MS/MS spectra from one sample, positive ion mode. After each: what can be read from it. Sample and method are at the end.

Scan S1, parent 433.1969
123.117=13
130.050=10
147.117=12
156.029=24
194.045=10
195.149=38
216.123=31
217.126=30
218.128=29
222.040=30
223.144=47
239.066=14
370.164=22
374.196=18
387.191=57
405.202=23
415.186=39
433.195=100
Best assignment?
Tentative composition C22H29N2O7+. RT = 3.4 min.
Peak formulas, by exact mass: 123.117: C9H15+; 130.050: C5H8NO3+; 147.117: C11H15+; 156.029: C6H6NO4+; 194.045: C9H8NO4+; 195.149: C11H19N2O+; 216.123: C10H18NO4+; 222.040: C10H8NO5+; 223.144: C12H19N2O2+; 239.066: C10H11N2O5+; 370.164: C21H24NO5+ (CH5NO2 lost); 374.196: C21H28NO5+ (CHNO2 lost); 387.191: C21H27N2O5+ (CH2O2 lost); 405.202: C21H29N2O6+ (CO lost); 415.186: C22H27N2O6+ (H2O lost); 433.195: C22H29N2O7+ (precursor)

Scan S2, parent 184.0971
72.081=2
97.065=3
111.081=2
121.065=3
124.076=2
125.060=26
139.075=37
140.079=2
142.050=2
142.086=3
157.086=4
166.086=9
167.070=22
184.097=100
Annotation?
Ion formula C9H14NO3+; adduct and structure open. RT = 3.4 min.
Peak formulas, by exact mass: 72.081: C4H10N+; 97.065: C6H9O+ (C3H5NO2 lost); 111.081: C7H11O+ (C2H3NO2 lost); 121.065: C8H9O+ (CH5NO2 lost); 124.076: C7H10NO+ (C2H4O2 lost); 125.060: C7H9O2+ (C2H5NO lost); 139.075: C8H11O2+ (CH3NO lost); 142.050: C6H8NO3+ (C3H6 lost); 142.086: C7H12NO2+ (C2H2O lost); 157.086: C8H13O3+ (HCN lost); 166.086: C9H12NO2+ (H2O lost); 167.070: C9H11O3+ (NH3 lost); 184.097: C9H14NO3+ (precursor)

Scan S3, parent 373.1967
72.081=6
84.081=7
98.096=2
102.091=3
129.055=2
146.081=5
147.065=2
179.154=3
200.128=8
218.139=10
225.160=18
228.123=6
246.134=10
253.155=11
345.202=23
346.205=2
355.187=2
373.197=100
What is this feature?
Ion C17H29N2O7+, likely [M+H]+ of C17H28N2O7; structure open. RT = 3.4 min.
Peak formulas, by exact mass: 72.081: C4H10N+; 84.081: C5H10N+; 98.096: C6H12N+; 102.091: C5H12NO+; 129.055: C6H9O3+; 146.081: C6H12NO3+; 147.065: C6H11O4+; 179.154: C11H19N2+; 200.128: C10H18NO3+; 218.139: C10H20NO4+; 225.160: C12H21N2O2+; 228.123: C11H18NO4+; 246.134: C11H20NO5+; 253.155: C13H21N2O3+; 345.202: C16H29N2O6+ (CO lost); 355.187: C17H27N2O6+ (H2O lost); 373.197: C17H29N2O7+ (precursor)

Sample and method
Organism: Alternaria
Instrument: Q Exactive
Preparation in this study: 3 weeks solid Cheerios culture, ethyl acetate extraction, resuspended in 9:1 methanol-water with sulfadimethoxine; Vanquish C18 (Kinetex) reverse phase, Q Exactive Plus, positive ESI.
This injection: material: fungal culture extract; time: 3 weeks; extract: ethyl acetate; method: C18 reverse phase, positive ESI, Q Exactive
Dataset: Chemical and Genetic Fungal Diversity
